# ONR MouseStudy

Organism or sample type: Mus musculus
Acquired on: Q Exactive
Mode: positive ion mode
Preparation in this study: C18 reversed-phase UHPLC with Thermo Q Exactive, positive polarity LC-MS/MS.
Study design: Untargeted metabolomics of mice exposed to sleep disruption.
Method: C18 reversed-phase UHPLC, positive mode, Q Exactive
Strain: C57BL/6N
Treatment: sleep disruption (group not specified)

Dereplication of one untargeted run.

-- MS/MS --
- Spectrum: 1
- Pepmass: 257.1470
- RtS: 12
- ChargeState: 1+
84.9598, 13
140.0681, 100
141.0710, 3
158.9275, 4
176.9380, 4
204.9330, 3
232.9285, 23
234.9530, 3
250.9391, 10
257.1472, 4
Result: Composition C10H22N2NaO4+; not identified further.
Annotated peaks: 140.0681: C5H11NNaO2+ (C5H11NO2 lost) | 257.1472: C10H22N2NaO4+ precursor

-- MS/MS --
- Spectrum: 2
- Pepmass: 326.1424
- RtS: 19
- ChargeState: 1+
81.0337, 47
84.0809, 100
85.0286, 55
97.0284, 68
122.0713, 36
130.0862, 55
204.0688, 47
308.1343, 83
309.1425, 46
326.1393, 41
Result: C12H24NO9+; most likely C12H23NO9 as [M+H]+. No structure assigned.
Annotated peaks: 81.0337: C5H5O+ | 84.0809: C5H10N+ | 85.0286: C4H5O2+ | 97.0284: C5H5O2+ | 130.0862: C6H12NO2+ (C6H12O7 lost) | 308.1343: C12H22NO8+ (H2O lost)

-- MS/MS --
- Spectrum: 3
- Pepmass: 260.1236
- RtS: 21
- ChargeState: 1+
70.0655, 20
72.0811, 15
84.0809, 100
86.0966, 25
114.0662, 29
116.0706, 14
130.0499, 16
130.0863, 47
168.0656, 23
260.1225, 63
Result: Tentative composition C10H18N3O5+.
Annotated peaks: 70.0655: C4H8N+ (C6H10N2O5 lost) | 72.0811: C4H10N+ (C6H8N2O5 lost) | 84.0809: C5H10N+ (C5H8N2O5 lost) | 86.0966: C5H12N+ (C5H6N2O5 lost) | 114.0662: C4H8N3O+ (C6H10O4 lost) | 116.0706: C5H10NO2+ (C5H8N2O3 lost) | 130.0499: C5H8NO3+ (C5H10N2O2 lost) | 130.0863: C6H12NO2+ (C4H6N2O3 lost) | 168.0656: C8H10NO3+ (C2H8N2O2 lost) | 260.1225: C10H18N3O5+ precursor

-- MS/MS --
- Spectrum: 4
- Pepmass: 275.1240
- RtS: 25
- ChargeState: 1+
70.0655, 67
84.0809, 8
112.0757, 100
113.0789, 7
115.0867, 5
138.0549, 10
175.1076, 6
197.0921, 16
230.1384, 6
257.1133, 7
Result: C11H19N2O6+; most likely C11H18N2O6 as [M+H]+. No structure assigned. Likely class: Carboxylic acids and derivatives.
Ranked candidates for C11H18N2O6 [M+H]+: CC(=O)NCCCC(NC(=O)CCC(=O)O)C(=O)O (in silico) 19% | CC(=O)NC(CCCNC(=O)CCC(=O)O)C(=O)O (in silico) 5% | something else 76%
Annotated peaks: 70.0655: C4H8N+ | 84.0809: C5H10N+ (C6H9NO6 lost) | 112.0757: C6H10NO+ (C5H9NO5 lost) | 115.0867: C5H11N2O+ (C6H8O5 lost) | 138.0549: C7H8NO2+ (C4H11NO4 lost) | 175.1076: C7H15N2O3+ (C4H4O3 lost) | 197.0921: C9H13N2O3+ (C2H6O3 lost) | 257.1133: C11H17N2O5+ (H2O lost)

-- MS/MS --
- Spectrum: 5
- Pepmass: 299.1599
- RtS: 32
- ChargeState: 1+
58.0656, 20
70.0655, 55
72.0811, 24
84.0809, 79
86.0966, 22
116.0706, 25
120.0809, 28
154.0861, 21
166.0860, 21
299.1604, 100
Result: Tentative composition C14H23N2O5+. This ion alone may not settle the call.
Annotated peaks: 58.0656: C3H8N+ | 70.0655: C4H8N+ | 72.0811: C4H10N+ | 84.0809: C5H10N+ | 86.0966: C5H12N+ | 116.0706: C5H10NO2+ (C9H13NO3 lost) | 120.0809: C8H10N+ (C6H13NO5 lost) | 154.0861: C8H12NO2+ (C6H11NO3 lost) | 166.0860: C9H12NO2+ (C5H11NO3 lost) | 299.1604: C14H23N2O5+ precursor
